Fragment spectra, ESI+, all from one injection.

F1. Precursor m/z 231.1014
VERY STRONG (50-100%): 231.1014 [precursor]. MEDIUM (4-15%): 149.0595 [C9H9O2+ loss of C5H6O]; 203.0701 [C12H11O3+ loss of C2H4]. WEAK (0-4%): 107.0491 [C7H7O+ loss of C7H8O2]; 109.0648 [C7H9O+ loss of C7H6O2]; 121.0283 [C7H5O2+ loss of C7H10O]; 133.0646 [C9H9O+ loss of C5H6O2]; 135.0803 [C9H11O+ loss of C5H4O2]; 147.0801 [C10H11O+ loss of C4H4O2]; 159.0802 [C11H11O+ loss of C3H4O2]; 161.0958 [C11H13O+ loss of C3H2O2]; 173.0958 [C12H13O+ loss of C2H2O2]; 175.0752 [C11H11O2+ loss of C3H4O]; 175.1114 [C12H15O+ loss of C2O2]; 185.0593 [C12H9O2+ loss of C2H6O]; 187.1115 [C13H15O+ loss of CO2]; 189.0908 [C12H13O2+ loss of C2H2O]; 189.1272; 203.1065 [C13H15O2+ loss of CO]; 203.1427; 213.0907 [C14H13O2+ loss of H2O]; 213.1269.
Result: Composition C14H15O3+; not identified further. tR 7.8 min.

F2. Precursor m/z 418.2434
VERY STRONG (50-100%): 201.1116 [C10H17O4+]. STRONG (15-50%): 111.0439 [C6H7O2+]; 129.0543 [C6H9O3+]; 183.1011 [C10H15O3+]; 401.2160 [C20H33O8+ loss of NH3]. MEDIUM (4-15%): 101.0595 [C5H9O2+]; 147.0648 [C6H11O4+]; 255.1584 [C14H23O4+ loss of C6H13NO4]; 311.1481; 329.1588. WEAK (0-4%): 273.1688.
Result: C20H32O8, [M+NH4]+: (AA-BD)2 cylic or an isomer (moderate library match). O=C1CCCCC(=O)OCCCCOC(=O)CCCCC(=O)OCCCCO1. tR 7.8 min.

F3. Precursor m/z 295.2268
VERY STRONG (50-100%): 277.2157 [C18H29O2+ loss of H2O]; 295.2260 [precursor]. STRONG (15-50%): 105.0333 [C7H5O+ loss of C11H26O2]; 109.1011 [C8H13+ loss of C10H18O3]; 149.1322 [C11H17+ loss of C7H14O3]. MEDIUM (4-15%): 95.0854 [C7H11+]; 97.0647 [C6H9O+ loss of C12H22O2]; 107.0853 [C8H11+ loss of C10H20O3]; 121.1010 [C9H13+ loss of C9H18O3]; 123.0802 [C8H11O+ loss of C10H20O2]; 123.1164 [C9H15+ loss of C9H16O3]; 125.0958 [C8H13O+ loss of C10H18O2]; 133.1007 [C10H13+ loss of C8H18O3]; 135.1165 [C10H15+ loss of C8H16O3]; 137.0957 [C9H13O+ loss of C9H18O2]; 139.1113 [C9H15O+ loss of C9H16O2]; 151.1116 [C10H15O+ loss of C8H16O2]; 155.1063 [C9H15O2+ loss of C9H16O]; 157.0644; 167.1427 [C11H19O+ loss of C7H12O2]; 211.1073; 219.1742 [C15H23O+ loss of C3H8O2]; 235.2056 [C16H27O+ loss of C2H4O2]; 249.2208 [C17H29O+ loss of CH2O2]; 253.2137; 259.2054 [C18H27O+ loss of 2 H2O]; 267.2304 [C17H31O2+ loss of CO]; 277.1220.
Result: Composition C18H31O3+; not identified further. tR 8.0 min.

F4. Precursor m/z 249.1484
VERY STRONG (50-100%): 99.0804 [C6H11O+ loss of C9H10O2]; 127.0752 [C7H11O2+ loss of C8H10O]; 165.0908 [C10H13O2+ loss of C5H8O]; 191.1064 [C12H15O2+ loss of C3H6O]. STRONG (15-50%): 105.0334 [C7H5O+ loss of C8H16O2]; 149.0594 [C9H9O2+ loss of C6H12O]; 175.1114 [C12H15O+ loss of C3H6O2]; 177.0908 [C11H13O2+ loss of C4H8O]; 231.1375 [C15H19O2+ loss of H2O]; 249.1505 [precursor]. MEDIUM (4-15%): 113.0596 [C6H9O2+ loss of C9H12O]; 119.0490 [C8H7O+ loss of C7H14O2]; 135.0801 [C9H11O+ loss of C6H10O2]; 149.0959 [C10H13O+ loss of C5H8O2]; 175.0753 [C11H11O2+ loss of C4H10O]; 189.0907 [C12H13O2+ loss of C3H8O]; 189.1272 [C13H17O+ loss of C2H4O2]; 203.1065 [C13H15O2+ loss of C2H6O]; 203.1428 [C14H19O+ loss of CH2O2]; 221.0961; 221.1168 [C13H17O3+ loss of C2H4]; 231.1017; 231.1744. WEAK (0-4%): 129.0700; 137.0959; 147.0804; 161.0958; 173.0958.
Result: Composition C15H21O3+; not identified further. tR 8.0 min.

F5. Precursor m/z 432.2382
VERY STRONG (50-100%): 105.0699 [C8H9+]. STRONG (15-50%): 98.9841; 106.0732; 121.0647 [C8H9O+]; 122.0680. MEDIUM (4-15%): 129.0544 [C6H9O3+]; 147.0649 [C6H11O4+]; 210.9504. WEAK (0-4%): 111.0441; 119.0491; 130.0578; 148.0681; 208.9523; 267.1224; 268.1263.
Result: Ion C24H34NO6+, likely [M+NH4]+ of C24H30O6; structure open. tR 8.2 min.

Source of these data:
Sample origin: Homo sapiens
MS platform: LTQ Orbitrap Velos
Sample metadata: treatment: mock infection; material: primary human airway epithelial cells; method: lipidomics, positive mode, LC-MS/MS, LTQ Orbitrap Velos; extract: MPLEx chloroform/methanol, lipid phase; time: 48 h
Data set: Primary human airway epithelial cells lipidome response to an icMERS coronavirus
